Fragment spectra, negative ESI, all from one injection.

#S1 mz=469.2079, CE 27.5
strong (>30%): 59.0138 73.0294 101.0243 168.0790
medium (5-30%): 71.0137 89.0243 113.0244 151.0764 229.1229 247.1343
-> C23H33O10-; most likely C23H34O10 as [M-H]-. No structure assigned. Likely class: Prenol lipids.
Peaks: 59.0138: C2H3O2-; 71.0137: C3H3O2-; 73.0294: C3H5O2-; 89.0243: C3H5O3-; 101.0243: C4H5O3-; 113.0244: C5H5O3-; 151.0764: C9H11O2-; 168.0790: C9H12O3-•; 229.1229: C15H17O2-; 247.1343: C15H19O3-

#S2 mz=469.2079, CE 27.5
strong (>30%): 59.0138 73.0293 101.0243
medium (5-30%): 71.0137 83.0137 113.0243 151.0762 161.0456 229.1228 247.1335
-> C23H33O10-; most likely C23H34O10 as [M-H]-. No structure assigned. Likely class: Prenol lipids.
Peaks: 59.0138: C2H3O2-; 71.0137: C3H3O2-; 73.0293: C3H5O2-; 83.0137: C4H3O2-; 101.0243: C4H5O3-; 113.0243: C5H5O3-; 151.0762: C9H11O2-; 161.0456: C6H9O5-; 247.1335: C15H19O3-

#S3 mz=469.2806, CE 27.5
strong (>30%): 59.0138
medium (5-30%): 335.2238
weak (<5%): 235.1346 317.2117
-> Best ion formula, uncertain: C25H41O8-.
Peaks: 59.0138: C2H3O2-; 335.2238: C20H31O4-

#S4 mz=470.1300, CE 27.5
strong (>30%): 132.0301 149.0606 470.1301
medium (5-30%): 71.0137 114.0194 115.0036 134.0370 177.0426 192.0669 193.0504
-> C20H24NO12-; most likely C20H25NO12 as [M-H]-. No structure assigned. Likely class: Carboxylic acids and derivatives.
Peaks: 71.0137: C3H3O2-; 114.0194: C4H4NO3-; 115.0036: C4H3O4-; 132.0301: C4H6NO4-; 134.0370: C8H6O2-•; 149.0606: C9H9O2-; 177.0426: C9H7NO3-•; 192.0669: C10H10NO3-; 193.0504: C10H9O4-; 470.1301: C20H24NO12- (precursor)

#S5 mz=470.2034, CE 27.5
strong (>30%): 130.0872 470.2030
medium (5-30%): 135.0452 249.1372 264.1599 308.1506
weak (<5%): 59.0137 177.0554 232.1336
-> C22H32NO10-; most likely C22H33NO10 as [M-H]-. No structure assigned. Likely class: Carboxylic acids and derivatives.
Ranked candidates for C22H33NO10 [M-H]-: CCC(C)C(NC(=O)CCc1ccc(OC2OC(CO)C(O)C(O)C2O)c(OC)c1)C(=O)O (in silico), p=18%; COc1cc(CCC(=O)NC(CC(C)C)C(=O)O)ccc1OC1OC(CO)C(O)C(O)C1O (in silico), p=3%; none of these, p=79%
Peaks: 130.0872: C6H12NO2-; 135.0452: C8H7O2-; 308.1506: C16H22NO5-; 470.2030: C22H32NO10- (precursor)

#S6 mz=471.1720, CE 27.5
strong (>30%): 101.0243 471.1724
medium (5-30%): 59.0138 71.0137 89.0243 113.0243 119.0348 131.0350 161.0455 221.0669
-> Composition C18H31O14-; not identified further. Likely class: Organooxygen compounds.
Peaks: 59.0138: C2H3O2-; 71.0137: C3H3O2-; 89.0243: C3H5O3-; 101.0243: C4H5O3-; 113.0243: C5H5O3-; 119.0348: C4H7O4-; 131.0350: C5H7O4-; 161.0455: C6H9O5-; 221.0669: C8H13O7-; 471.1724: C18H31O14- (precursor)

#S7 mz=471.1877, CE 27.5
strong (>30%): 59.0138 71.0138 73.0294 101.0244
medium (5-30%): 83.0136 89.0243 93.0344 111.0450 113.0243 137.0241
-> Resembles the [M-H]- spectrum of 2-(4-Methoxyphenyl)ethyl 6-O-alpha-L-arabinopyranosyl-beta-D-glucopyranoside (COc1ccc(CCOC2OC(COC3OCC(O)C(O)C3O)C(O)C(O)C2O)cc1, m/z 445.1715); the precursor differs by +C2H2. That gives C22H32O11 ([M-H]-). The link is tentative.
Peaks: 59.0138: C2H3O2-; 71.0138: C3H3O2-; 73.0294: C3H5O2-; 83.0136: C4H3O2-; 89.0243: C3H5O3-; 101.0244: C4H5O3-; 111.0450: C6H7O2-; 113.0243: C5H5O3-

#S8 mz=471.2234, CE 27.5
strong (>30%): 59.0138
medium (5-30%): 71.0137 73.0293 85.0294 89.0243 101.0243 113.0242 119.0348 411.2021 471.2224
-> C23H35O10-; most likely C23H36O10 as [M-H]-. No structure assigned. Likely class: Prenol lipids.
Peaks: 59.0138: C2H3O2-; 71.0137: C3H3O2-; 73.0293: C3H5O2-; 85.0294: C4H5O2-; 89.0243: C3H5O3-; 101.0243: C4H5O3-; 113.0242: C5H5O3-; 119.0348: C4H7O4-; 411.2021: C21H31O8- loss of C2H4O2; 471.2224: C23H35O10- (precursor)

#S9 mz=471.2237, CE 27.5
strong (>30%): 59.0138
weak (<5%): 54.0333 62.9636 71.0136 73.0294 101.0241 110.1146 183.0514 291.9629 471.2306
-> Ion C23H35O10-; neutral C23H36O10, RDBE 6; structure open.
Peaks: 59.0138: C2H3O2-; 73.0294: C3H5O2-

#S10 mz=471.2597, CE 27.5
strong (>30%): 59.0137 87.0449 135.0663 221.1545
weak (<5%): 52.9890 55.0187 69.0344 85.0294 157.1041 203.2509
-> Best ion formula, uncertain: C24H39O9-.
Peaks: 59.0137: C2H3O2-; 85.0294: C4H5O2-; 87.0449: C4H7O2-; 135.0663: C5H11O4-; 221.1545: C14H21O2-

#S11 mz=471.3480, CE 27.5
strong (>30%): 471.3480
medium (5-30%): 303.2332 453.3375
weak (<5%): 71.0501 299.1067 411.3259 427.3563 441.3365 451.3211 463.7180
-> Composition C30H47O4-; not identified further. Likely class: Prenol lipids.
Peaks: 71.0501: C4H7O-; 303.2332: C20H31O2-; 453.3375: C30H45O3- loss of H2O; 471.3480: C30H47O4- (precursor)

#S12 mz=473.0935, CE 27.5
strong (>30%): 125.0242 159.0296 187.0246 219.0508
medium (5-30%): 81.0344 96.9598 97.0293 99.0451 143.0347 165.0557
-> Best ion formula, uncertain: C19H21O14-.
Peaks: 81.0344: C5H5O-; 97.0293: C5H5O2-; 99.0451: C5H7O2-; 125.0242: C6H5O3-; 143.0347: C6H7O4-; 159.0296: C6H7O5-; 165.0557: C9H9O3-; 187.0246: C7H7O6-; 219.0508: C8H11O7-

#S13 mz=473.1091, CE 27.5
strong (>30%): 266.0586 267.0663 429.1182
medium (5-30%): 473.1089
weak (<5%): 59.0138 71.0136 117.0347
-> C23H21O11-; most likely C23H22O11 as [M-H]-. No structure assigned.
Peaks: 59.0138: C2H3O2-; 117.0347: C8H5O-; 266.0586: C16H10O4-•; 267.0663: C16H11O4-; 473.1089: C23H21O11- (precursor)

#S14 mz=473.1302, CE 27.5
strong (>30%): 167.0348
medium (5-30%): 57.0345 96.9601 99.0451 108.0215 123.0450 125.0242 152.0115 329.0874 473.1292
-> C20H25O13-; most likely C20H26O13 as [M-H]-. No structure assigned. Likely class: Tannins.
Peaks: 57.0345: C3H5O-; 99.0451: C5H7O2-; 123.0450: C7H7O2-; 125.0242: C6H5O3-; 152.0115: C7H4O4-•; 167.0348: C8H7O4-; 329.0874: C14H17O9-; 473.1292: C20H25O13- (precursor)

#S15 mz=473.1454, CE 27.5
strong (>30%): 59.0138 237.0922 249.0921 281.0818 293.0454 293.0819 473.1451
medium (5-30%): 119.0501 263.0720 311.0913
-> Composition C24H25O10-; not identified further.
Peaks: 59.0138: C2H3O2-; 119.0501: C8H7O-; 237.0922: C16H13O2-; 249.0921: C17H13O2-; 263.0720: C17H11O3-; 281.0818: C17H13O4-; 293.0454: C17H9O5-; 293.0819: C18H13O4-; 473.1451: C24H25O10- (precursor)

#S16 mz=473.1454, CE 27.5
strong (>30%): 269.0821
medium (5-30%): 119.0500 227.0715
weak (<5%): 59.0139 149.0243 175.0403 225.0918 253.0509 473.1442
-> C24H25O10-; most likely C24H26O10 as [M-H]-. No structure assigned.
Peaks: 59.0139: C2H3O2-; 119.0500: C8H7O-; 227.0715: C14H11O3-; 253.0509: C15H9O4-; 269.0821: C16H13O4-; 473.1442: C24H25O10- (precursor)

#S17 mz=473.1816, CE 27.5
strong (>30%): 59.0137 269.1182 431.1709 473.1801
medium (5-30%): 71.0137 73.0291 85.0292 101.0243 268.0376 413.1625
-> Composition C25H29O9-; not identified further.
Peaks: 59.0137: C2H3O2-; 71.0137: C3H3O2-; 73.0291: C3H5O2-; 85.0292: C4H5O2-; 101.0243: C4H5O3-; 268.0376: C15H8O5-•; 269.1182: C17H17O3-; 413.1625: C23H25O7- loss of C2H4O2; 431.1709: C23H27O8- loss of C2H2O; 473.1801: C25H29O9- (precursor)

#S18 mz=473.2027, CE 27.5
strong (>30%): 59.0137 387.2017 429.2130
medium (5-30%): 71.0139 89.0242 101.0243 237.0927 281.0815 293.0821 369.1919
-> C22H33O11-; most likely C22H34O11 as [M-H]-. No structure assigned.
Peaks: 59.0137: C2H3O2-; 71.0139: C3H3O2-; 89.0242: C3H5O3-; 101.0243: C4H5O3-; 237.0927: C16H13O2-; 369.1919: C19H29O7-; 429.2130: C21H33O9- loss of CO2

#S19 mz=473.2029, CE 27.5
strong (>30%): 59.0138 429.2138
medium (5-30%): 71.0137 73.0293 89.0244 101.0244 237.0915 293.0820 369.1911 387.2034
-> C22H33O11-; most likely C22H34O11 as [M-H]-. No structure assigned.
Peaks: 59.0138: C2H3O2-; 71.0137: C3H3O2-; 73.0293: C3H5O2-; 89.0244: C3H5O3-; 101.0244: C4H5O3-; 387.2034: C19H31O8- loss of C3H2O3; 429.2138: C21H33O9- loss of CO2

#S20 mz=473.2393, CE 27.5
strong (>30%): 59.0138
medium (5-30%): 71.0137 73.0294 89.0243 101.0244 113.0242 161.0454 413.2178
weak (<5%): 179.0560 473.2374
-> C23H37O10-; most likely C23H38O10 as [M-H]-. No structure assigned. Likely class: Prenol lipids.
Peaks: 59.0138: C2H3O2-; 71.0137: C3H3O2-; 73.0294: C3H5O2-; 89.0243: C3H5O3-; 101.0244: C4H5O3-; 113.0242: C5H5O3-; 161.0454: C6H9O5-; 179.0560: C6H11O6-; 413.2178: C21H33O8- loss of C2H4O2; 473.2374: C23H37O10- (precursor)

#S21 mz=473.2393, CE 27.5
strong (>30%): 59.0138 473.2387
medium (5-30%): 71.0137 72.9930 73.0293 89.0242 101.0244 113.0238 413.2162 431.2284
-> Composition C23H37O10-; not identified further. Likely class: Prenol lipids.
Peaks: 59.0138: C2H3O2-; 71.0137: C3H3O2-; 72.9930: C2HO3-; 73.0293: C3H5O2-; 89.0242: C3H5O3-; 101.0244: C4H5O3-; 113.0238: C5H5O3-; 431.2284: C21H35O9- loss of C2H2O; 473.2387: C23H37O10- (precursor)

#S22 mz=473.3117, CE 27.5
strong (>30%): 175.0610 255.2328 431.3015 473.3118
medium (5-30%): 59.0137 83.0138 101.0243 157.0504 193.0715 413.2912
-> C25H45O8-; most likely C25H46O8 as [M-H]-. No structure assigned.
Peaks: 59.0137: C2H3O2-; 83.0138: C4H3O2-; 101.0243: C4H5O3-; 157.0504: C7H9O4-; 175.0610: C7H11O5-; 193.0715: C7H13O6-; 255.2328: C16H31O2-; 413.2912: C23H41O6- loss of C2H4O2; 431.3015: C23H43O7- loss of C2H2O; 473.3118: C25H45O8- (precursor)

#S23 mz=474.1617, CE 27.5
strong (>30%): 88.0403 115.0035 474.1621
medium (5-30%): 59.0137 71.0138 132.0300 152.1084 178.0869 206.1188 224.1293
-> Composition C20H28NO12-; not identified further.
Peaks: 59.0137: C2H3O2-; 71.0138: C3H3O2-; 88.0403: C3H6NO2-; 115.0035: C4H3O4-; 132.0300: C4H6NO4-; 152.1084: C9H14NO-; 178.0869: C10H12NO2-; 206.1188: C12H16NO2-; 224.1293: C12H18NO3-; 474.1621: C20H28NO12- (precursor)

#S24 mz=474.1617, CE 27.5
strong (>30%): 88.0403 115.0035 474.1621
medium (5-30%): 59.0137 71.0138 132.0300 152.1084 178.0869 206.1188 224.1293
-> Composition C20H28NO12-; not identified further.
Peaks: 59.0137: C2H3O2-; 71.0138: C3H3O2-; 88.0403: C3H6NO2-; 115.0035: C4H3O4-; 132.0300: C4H6NO4-; 152.1084: C9H14NO-; 178.0869: C10H12NO2-; 206.1188: C12H16NO2-; 224.1293: C12H18NO3-; 474.1621: C20H28NO12- (precursor)

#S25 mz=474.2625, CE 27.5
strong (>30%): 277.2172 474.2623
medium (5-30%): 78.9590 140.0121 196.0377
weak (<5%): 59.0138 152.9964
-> [M-H]- of LPE 18:3, C23H42NO7P (rule-based lipid annotation).
Peaks: 78.9590: O3P-; 140.0121: C2H7NO4P-; 196.0377: C5H11NO5P-; 277.2172: C18H29O2-; 474.2623: C23H41NO7P- (precursor)

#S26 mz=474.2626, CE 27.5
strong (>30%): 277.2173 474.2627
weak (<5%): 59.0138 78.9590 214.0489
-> lysophosphatidylethanolamine; LPE 18:3; C23H42NO7P; [M-H]-. Double-bond position and branching are not determined.
Peaks: 277.2173: C18H29O2-; 474.2627: C23H41NO7P- (precursor)

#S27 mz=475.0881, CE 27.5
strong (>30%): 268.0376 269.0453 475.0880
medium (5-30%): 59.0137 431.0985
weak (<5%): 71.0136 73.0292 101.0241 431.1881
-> C22H19O12-; most likely C22H20O12 as [M-H]-. No structure assigned.
Peaks: 59.0137: C2H3O2-; 71.0136: C3H3O2-; 101.0241: C4H5O3-; 268.0376: C15H8O5-•; 269.0453: C15H9O5-; 431.0985: C21H19O10- loss of CO2; 475.0880: C22H19O12- (precursor)

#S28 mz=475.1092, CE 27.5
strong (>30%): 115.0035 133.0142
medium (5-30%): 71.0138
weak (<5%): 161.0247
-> Best ion formula, uncertain: C19H23O14-.
Peaks: 71.0138: C3H3O2-; 115.0035: C4H3O4-; 133.0142: C4H5O5-; 161.0247: C9H5O3-

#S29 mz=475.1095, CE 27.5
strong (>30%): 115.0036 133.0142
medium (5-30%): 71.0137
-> Best ion formula, uncertain: C19H23O14-.
Peaks: 71.0137: C3H3O2-; 115.0036: C4H3O4-; 133.0142: C4H5O5-

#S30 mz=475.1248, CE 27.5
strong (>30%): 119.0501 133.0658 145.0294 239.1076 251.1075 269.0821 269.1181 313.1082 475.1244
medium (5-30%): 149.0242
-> C23H23O11-; most likely C23H24O11 as [M-H]-. No structure assigned.
Peaks: 119.0501: C8H7O-; 133.0658: C9H9O-; 145.0294: C9H5O2-; 149.0242: C8H5O3-; 239.1076: C16H15O2-; 251.1075: C17H15O2-; 269.0821: C16H13O4-; 269.1181: C17H17O3-; 313.1082: C18H17O5-; 475.1244: C23H23O11- (precursor)

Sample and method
Species named by the depositors: Selaginella moellendorffii
Mass spectrometer: Q Exactive
Data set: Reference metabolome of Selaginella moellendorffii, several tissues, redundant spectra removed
